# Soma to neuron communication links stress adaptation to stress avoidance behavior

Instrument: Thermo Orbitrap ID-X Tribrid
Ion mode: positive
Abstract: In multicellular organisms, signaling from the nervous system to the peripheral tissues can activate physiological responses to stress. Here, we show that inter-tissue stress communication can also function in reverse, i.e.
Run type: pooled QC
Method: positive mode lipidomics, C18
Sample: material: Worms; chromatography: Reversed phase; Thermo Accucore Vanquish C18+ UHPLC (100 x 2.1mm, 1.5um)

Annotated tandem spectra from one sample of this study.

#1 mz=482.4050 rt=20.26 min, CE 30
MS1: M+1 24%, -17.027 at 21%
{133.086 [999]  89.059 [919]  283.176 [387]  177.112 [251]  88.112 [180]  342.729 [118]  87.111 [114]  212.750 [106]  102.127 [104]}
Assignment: Likely formula C25H52O7 ([M+NH4]+, ion C25H56NO7+). Likely class: Organooxygen compounds.
Possible structures for C25H52O7 [M+NH4]+ (probability): 0.28 CCCCCCCCCCCCCOCCOCCOCCOCCOCCOCCO; 0.06 CCCCCCCCCCCC(C)OCCOCCOCCOCCOCCOCCO (in silico); 0.66 other

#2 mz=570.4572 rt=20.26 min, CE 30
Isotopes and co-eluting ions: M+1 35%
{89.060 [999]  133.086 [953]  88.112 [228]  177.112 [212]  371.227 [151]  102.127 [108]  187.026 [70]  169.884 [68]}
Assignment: The ion is C29H64NO9+. Likely class: Organooxygen compounds.
Peak assignments: m/z 89.060 C4H9O2+; m/z 133.086 C6H13O3+; m/z 177.112 C8H17O4+; m/z 371.227 C16H35O9+ loss of C13H29N

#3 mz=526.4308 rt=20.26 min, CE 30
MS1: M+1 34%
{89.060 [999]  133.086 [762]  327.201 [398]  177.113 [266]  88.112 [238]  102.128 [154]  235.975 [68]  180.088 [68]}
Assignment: The ion is C27H60NO8+. Likely class: Organooxygen compounds.
Peak assignments: m/z 327.201 C14H31O8+ loss of C13H29N

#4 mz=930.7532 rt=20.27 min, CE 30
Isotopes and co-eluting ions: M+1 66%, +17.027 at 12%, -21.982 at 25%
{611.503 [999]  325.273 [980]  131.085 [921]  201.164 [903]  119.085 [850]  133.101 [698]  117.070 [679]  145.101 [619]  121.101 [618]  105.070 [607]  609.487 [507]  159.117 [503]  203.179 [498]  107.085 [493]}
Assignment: Likely formula C60H96O6 ([M+NH4]+, ion C60H100NO6+). Likely class: Glycerolipids.
Peak assignments: m/z 105.070 C8H9+; m/z 107.085 C8H11+; m/z 117.070 C9H9+; m/z 119.085 C9H11+; m/z 121.101 C9H13+; m/z 131.085 C10H11+; m/z 133.101 C10H13+; m/z 145.101 C11H13+; m/z 159.117 C12H15+; m/z 201.164 C15H21+; m/z 203.179 C15H23+; m/z 325.273 C20H37O3+; m/z 609.487 C40H65O4+; m/z 611.503 C40H67O4+

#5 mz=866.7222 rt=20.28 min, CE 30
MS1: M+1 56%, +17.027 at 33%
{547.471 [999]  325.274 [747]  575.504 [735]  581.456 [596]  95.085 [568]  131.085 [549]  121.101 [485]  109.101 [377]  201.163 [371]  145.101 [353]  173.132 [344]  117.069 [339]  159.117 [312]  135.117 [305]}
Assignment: Lipid: TG 52:7 (C55H92O6, [M+NH4]+). Sum composition; the individual chains are not resolved.
Peak assignments: m/z 95.085 C7H11+; m/z 109.101 C8H13+; m/z 117.069 C9H9+; m/z 121.101 C9H13+; m/z 131.085 C10H11+; m/z 135.117 C10H15+; m/z 145.101 C11H13+; m/z 159.117 C12H15+; m/z 173.132 C13H17+; m/z 201.163 C15H21+; m/z 325.274 C20H37O3+; m/z 547.471 C35H63O4+; m/z 575.504 C37H67O4+; m/z 581.456 C38H61O4+

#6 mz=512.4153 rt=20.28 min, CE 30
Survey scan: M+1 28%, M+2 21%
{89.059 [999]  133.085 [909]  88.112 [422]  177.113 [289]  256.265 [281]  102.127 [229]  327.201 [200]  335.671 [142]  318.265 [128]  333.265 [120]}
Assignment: The ion is C26H58NO8+. Likely class: Organooxygen compounds.
Peak assignments: m/z 89.059 C4H9O2+; m/z 133.085 C6H13O3+; m/z 327.201 C14H31O8+ loss of C12H27N

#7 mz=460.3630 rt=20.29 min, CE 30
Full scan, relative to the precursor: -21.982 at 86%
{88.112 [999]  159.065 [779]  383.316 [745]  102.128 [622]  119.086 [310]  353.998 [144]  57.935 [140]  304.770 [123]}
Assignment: The ion is C25H50NO6+.
Peak assignments: m/z 119.086 C9H11+; m/z 159.065 C7H11O4+

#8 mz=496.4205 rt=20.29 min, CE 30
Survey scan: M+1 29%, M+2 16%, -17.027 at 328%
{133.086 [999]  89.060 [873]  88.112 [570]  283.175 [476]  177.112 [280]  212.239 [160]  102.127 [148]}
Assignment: The ion is C26H58NO7+.
Peak assignments: m/z 283.175 C12H27O7+

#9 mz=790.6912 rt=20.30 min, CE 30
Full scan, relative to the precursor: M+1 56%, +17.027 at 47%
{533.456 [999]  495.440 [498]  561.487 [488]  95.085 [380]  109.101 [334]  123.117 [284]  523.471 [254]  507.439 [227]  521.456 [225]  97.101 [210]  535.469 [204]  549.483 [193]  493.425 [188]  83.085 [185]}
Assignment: triacylglycerol; TG 46:3; C49H88O6; [M+NH4]+. Sum composition; the individual chains are not resolved.
Peak assignments: m/z 83.085 C6H11+; m/z 95.085 C7H11+; m/z 97.101 C7H13+; m/z 109.101 C8H13+; m/z 123.117 C9H15+; m/z 493.425 C31H57O4+; m/z 495.440 C31H59O4+; m/z 507.439 C32H59O4+; m/z 521.456 C33H61O4+; m/z 523.471 C33H63O4+; m/z 533.456 C34H61O4+; m/z 561.487 C36H65O4+

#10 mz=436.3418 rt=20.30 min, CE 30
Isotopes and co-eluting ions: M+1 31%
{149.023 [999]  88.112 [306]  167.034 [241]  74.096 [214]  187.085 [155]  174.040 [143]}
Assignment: The ion is C26H46NO4+. Likely class: Benzene and substituted derivatives.
Peak assignments: m/z 149.023 C8H5O3+; m/z 167.034 C8H7O4+

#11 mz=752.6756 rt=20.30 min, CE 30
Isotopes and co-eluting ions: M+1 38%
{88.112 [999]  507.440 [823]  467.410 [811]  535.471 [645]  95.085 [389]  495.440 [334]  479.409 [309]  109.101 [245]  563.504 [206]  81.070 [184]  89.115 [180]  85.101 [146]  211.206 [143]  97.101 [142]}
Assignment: The ion is C46H90NO6+. Likely class: Glycerolipids.
Peak assignments: m/z 81.070 C6H9+; m/z 85.101 C6H13+; m/z 95.085 C7H11+; m/z 97.101 C7H13+; m/z 109.101 C8H13+; m/z 211.206 C14H27O+; m/z 467.410 C29H55O4+; m/z 479.409 C30H55O4+; m/z 495.440 C31H59O4+; m/z 507.440 C32H59O4+; m/z 535.471 C34H63O4+; m/z 563.504 C36H67O4+ loss of C10H23NO2

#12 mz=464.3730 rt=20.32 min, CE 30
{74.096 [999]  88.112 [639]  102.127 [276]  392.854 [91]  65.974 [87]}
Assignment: The ion is C28H50NO4+.
Peak assignments: m/z 74.096 C4H12N+; m/z 88.112 C5H14N+; m/z 102.127 C6H16N+

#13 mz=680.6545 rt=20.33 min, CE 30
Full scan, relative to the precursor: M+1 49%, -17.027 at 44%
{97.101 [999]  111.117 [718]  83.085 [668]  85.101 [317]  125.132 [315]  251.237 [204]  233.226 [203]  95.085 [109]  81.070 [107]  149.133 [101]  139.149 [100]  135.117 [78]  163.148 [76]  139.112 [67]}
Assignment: Likely formula C43H82O4 ([M+NH4]+, ion C43H86NO4+).
Peak assignments: m/z 81.070 C6H9+; m/z 83.085 C6H11+; m/z 85.101 C6H13+; m/z 95.085 C7H11+; m/z 97.101 C7H13+; m/z 111.117 C8H15+; m/z 125.132 C9H17+; m/z 135.117 C10H15+; m/z 139.112 C9H15O+; m/z 139.149 C10H19+; m/z 149.133 C11H17+; m/z 163.148 C12H19+; m/z 233.226 C17H29+; m/z 251.237 C17H31O+

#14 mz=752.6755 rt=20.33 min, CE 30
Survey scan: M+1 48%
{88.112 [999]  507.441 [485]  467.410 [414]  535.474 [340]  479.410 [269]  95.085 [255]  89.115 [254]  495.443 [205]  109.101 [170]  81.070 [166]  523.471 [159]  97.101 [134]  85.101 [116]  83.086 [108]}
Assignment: The ion is C46H90NO6+. Likely class: Glycerolipids.
Peak assignments: m/z 81.070 C6H9+; m/z 83.086 C6H11+; m/z 85.101 C6H13+; m/z 95.085 C7H11+; m/z 97.101 C7H13+; m/z 109.101 C8H13+; m/z 479.410 C30H55O4+; m/z 507.441 C32H59O4+; m/z 523.471 C33H63O4+

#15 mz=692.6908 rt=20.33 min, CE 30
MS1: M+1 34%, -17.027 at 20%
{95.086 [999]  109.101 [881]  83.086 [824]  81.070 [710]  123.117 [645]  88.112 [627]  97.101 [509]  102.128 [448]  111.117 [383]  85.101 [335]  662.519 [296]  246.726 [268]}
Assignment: Best ion formula, uncertain: C45H90NO3+.
Peak assignments: m/z 81.070 C6H9+; m/z 83.086 C6H11+; m/z 85.101 C6H13+; m/z 95.086 C7H11+; m/z 97.101 C7H13+; m/z 109.101 C8H13+; m/z 111.117 C8H15+; m/z 123.117 C9H15+

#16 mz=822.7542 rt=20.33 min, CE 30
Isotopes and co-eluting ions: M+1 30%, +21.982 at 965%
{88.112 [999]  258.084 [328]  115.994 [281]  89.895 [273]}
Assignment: The ion is C51H100NO6+.

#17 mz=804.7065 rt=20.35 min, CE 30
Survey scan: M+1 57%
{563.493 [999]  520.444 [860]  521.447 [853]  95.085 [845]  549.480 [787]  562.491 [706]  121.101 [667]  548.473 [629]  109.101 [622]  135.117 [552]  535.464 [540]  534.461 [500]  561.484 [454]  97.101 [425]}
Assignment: [M+NH4]+ of TG 47:3, C50H90O6 (rule-based lipid annotation). Only the total of carbons and double bonds is known.
Peak assignments: m/z 95.085 C7H11+; m/z 97.101 C7H13+; m/z 109.101 C8H13+; m/z 121.101 C9H13+; m/z 135.117 C10H15+

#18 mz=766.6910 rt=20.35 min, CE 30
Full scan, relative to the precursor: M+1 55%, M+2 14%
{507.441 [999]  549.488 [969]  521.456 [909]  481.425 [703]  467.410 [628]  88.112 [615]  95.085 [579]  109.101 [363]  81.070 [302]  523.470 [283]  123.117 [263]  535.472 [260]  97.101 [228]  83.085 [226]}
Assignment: The ion is C47H92NO6+. Likely class: Glycerolipids.
Peak assignments: m/z 81.070 C6H9+; m/z 83.085 C6H11+; m/z 95.085 C7H11+; m/z 97.101 C7H13+; m/z 109.101 C8H13+; m/z 123.117 C9H15+; m/z 467.410 C29H55O4+; m/z 481.425 C30H57O4+; m/z 507.441 C32H59O4+; m/z 521.456 C33H61O4+; m/z 523.470 C33H63O4+; m/z 535.472 C34H63O4+; m/z 549.488 C35H65O4+

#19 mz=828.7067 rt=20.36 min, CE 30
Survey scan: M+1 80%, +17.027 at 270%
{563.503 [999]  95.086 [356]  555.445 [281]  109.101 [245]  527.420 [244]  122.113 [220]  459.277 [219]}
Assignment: Best ion formula, uncertain: C52H94NO6+.
Peak assignments: m/z 95.086 C7H11+; m/z 109.101 C8H13+; m/z 563.503 C36H67O4+

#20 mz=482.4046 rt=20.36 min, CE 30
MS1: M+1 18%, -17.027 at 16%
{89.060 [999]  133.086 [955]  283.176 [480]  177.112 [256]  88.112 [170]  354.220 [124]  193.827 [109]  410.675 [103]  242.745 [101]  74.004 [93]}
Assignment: Likely formula C25H52O7 ([M+NH4]+, ion C25H56NO7+). Likely class: Organooxygen compounds.
Possible structures for C25H52O7 [M+NH4]+ (probability): 0.28 CCCCCCCCCCCCCOCCOCCOCCOCCOCCOCCO; 0.06 CCCCCCCCCCCC(C)OCCOCCOCCOCCOCCOCCO (in silico); 0.66 other

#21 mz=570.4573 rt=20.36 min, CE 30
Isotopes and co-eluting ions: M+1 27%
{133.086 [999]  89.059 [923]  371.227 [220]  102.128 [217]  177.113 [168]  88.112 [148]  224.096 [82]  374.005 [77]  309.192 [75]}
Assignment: The ion is C29H64NO9+. Likely class: Organooxygen compounds.
Peak assignments: m/z 89.059 C4H9O2+; m/z 133.086 C6H13O3+; m/z 371.227 C16H35O9+ loss of C13H29N

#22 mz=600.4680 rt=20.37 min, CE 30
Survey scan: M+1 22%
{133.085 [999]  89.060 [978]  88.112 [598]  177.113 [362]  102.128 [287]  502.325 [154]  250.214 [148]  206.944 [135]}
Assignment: The ion is C30H66NO10+. Likely class: Organooxygen compounds.
Peak assignments: m/z 89.060 C4H9O2+; m/z 133.085 C6H13O3+; m/z 177.113 C8H17O4+

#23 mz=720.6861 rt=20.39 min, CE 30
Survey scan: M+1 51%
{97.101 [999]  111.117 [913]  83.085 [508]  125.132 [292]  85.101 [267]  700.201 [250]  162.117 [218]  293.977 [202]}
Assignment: The ion is C46H90NO4+.
Peak assignments: m/z 83.085 C6H11+; m/z 85.101 C6H13+; m/z 97.101 C7H13+; m/z 111.117 C8H15+; m/z 125.132 C9H17+

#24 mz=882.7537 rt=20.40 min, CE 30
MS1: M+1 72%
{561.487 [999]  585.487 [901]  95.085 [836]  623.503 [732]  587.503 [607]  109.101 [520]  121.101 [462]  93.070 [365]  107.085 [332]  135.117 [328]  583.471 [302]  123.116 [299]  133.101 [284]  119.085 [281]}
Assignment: triacylglycerol; TG 53:6; C56H96O6; [M+NH4]+. Only the total of carbons and double bonds is known.
Peak assignments: m/z 93.070 C7H9+; m/z 95.085 C7H11+; m/z 107.085 C8H11+; m/z 109.101 C8H13+; m/z 119.085 C9H11+; m/z 121.101 C9H13+; m/z 123.116 C9H15+; m/z 133.101 C10H13+; m/z 135.117 C10H15+; m/z 561.487 C36H65O4+; m/z 583.471 C38H63O4+; m/z 585.487 C38H65O4+; m/z 587.503 C38H67O4+; m/z 623.503 C41H67O4+

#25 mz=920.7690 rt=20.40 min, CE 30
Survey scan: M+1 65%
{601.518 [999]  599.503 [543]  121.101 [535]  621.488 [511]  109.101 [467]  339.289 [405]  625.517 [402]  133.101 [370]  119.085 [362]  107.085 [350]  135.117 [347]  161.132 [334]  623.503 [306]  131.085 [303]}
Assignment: [M+NH4]+ of TG 56:8, C59H98O6 (rule-based lipid annotation). Only the total of carbons and double bonds is known.
Peak assignments: m/z 107.085 C8H11+; m/z 109.101 C8H13+; m/z 119.085 C9H11+; m/z 121.101 C9H13+; m/z 131.085 C10H11+; m/z 133.101 C10H13+; m/z 135.117 C10H15+; m/z 161.132 C12H17+; m/z 339.289 C21H39O3+; m/z 599.503 C39H67O4+; m/z 601.518 C39H69O4+; m/z 621.488 C41H65O4+; m/z 623.503 C41H67O4+; m/z 625.517 C41H69O4+

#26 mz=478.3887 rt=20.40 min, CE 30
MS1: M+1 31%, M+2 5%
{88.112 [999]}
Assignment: The ion is C29H52NO4+.
Peak assignments: m/z 88.112 C5H14N+

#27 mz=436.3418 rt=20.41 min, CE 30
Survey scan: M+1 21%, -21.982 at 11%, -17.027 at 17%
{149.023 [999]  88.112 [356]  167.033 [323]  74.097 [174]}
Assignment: The ion is C26H46NO4+. Likely class: Benzene and substituted derivatives.
Peak assignments: m/z 149.023 C8H5O3+; m/z 167.033 C8H7O4+

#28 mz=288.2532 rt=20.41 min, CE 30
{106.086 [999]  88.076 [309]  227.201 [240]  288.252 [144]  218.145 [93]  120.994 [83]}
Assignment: Lauryl diethanolamide, CCCCCCCCCCCC(=O)N(CCO)CCO or a close isomer (C16H33NO3, [M+H]+). Likely class: Fatty Acyls.
Peak assignments: m/z 88.076 C4H10NO+; m/z 106.086 C4H12NO2+ loss of C12H22O; m/z 227.201 C14H27O2+ loss of C2H7NO; m/z 288.252 C16H34NO3+ precursor
Possible structures for C16H33NO3 [M+H]+ (probability): 0.16 Lauryl diethanolamide, CCCCCCCCCCCC(=O)N(CCO)CCO; 0.84 other

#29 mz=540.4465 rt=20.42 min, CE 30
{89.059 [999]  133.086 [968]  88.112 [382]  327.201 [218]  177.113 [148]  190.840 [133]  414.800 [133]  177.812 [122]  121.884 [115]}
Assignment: The ion is C28H62NO8+. Likely class: Organooxygen compounds.
Peak assignments: m/z 327.201 C14H31O8+

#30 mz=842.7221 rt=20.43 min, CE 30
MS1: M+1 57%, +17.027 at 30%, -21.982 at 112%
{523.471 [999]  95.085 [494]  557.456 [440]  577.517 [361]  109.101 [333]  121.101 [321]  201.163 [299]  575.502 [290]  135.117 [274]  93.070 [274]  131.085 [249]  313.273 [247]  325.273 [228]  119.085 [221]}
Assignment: Likely formula C53H92O6 ([M+NH4]+, ion C53H96NO6+). Likely class: Glycerolipids.
Peak assignments: m/z 93.070 C7H9+; m/z 95.085 C7H11+; m/z 109.101 C8H13+; m/z 119.085 C9H11+; m/z 121.101 C9H13+; m/z 131.085 C10H11+; m/z 135.117 C10H15+; m/z 201.163 C15H21+; m/z 313.273 C19H37O3+; m/z 325.273 C20H37O3+; m/z 523.471 C33H63O4+; m/z 557.456 C36H61O4+; m/z 575.502 C37H67O4+; m/z 577.517 C37H69O4+

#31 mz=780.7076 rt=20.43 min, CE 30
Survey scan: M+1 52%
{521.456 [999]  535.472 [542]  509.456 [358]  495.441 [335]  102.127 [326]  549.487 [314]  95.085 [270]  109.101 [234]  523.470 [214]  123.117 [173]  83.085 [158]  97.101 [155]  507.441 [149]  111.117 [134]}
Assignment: The ion is C48H94NO6+. Likely class: Glycerolipids.
Peak assignments: m/z 83.085 C6H11+; m/z 95.085 C7H11+; m/z 97.101 C7H13+; m/z 109.101 C8H13+; m/z 111.117 C8H15+; m/z 123.117 C9H15+; m/z 495.441 C31H59O4+; m/z 509.456 C32H61O4+; m/z 521.456 C33H61O4+; m/z 523.470 C33H63O4+; m/z 535.472 C34H63O4+; m/z 549.487 C35H65O4+

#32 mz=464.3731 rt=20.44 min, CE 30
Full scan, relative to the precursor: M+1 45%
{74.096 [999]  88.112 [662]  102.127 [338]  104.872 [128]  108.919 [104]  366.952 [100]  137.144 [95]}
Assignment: The ion is C28H50NO4+.
Peak assignments: m/z 74.096 C4H12N+; m/z 88.112 C5H14N+; m/z 102.127 C6H16N+

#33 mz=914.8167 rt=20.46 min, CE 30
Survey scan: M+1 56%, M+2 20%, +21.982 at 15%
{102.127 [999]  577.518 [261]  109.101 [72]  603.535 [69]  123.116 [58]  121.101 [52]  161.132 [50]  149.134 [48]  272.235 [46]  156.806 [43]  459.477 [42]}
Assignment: The ion is C58H108NO6+. Likely class: Glycerolipids.
Peak assignments: m/z 109.101 C8H13+; m/z 121.101 C9H13+; m/z 123.116 C9H15+; m/z 161.132 C12H17+; m/z 577.518 C37H69O4+; m/z 603.535 C39H71O4+
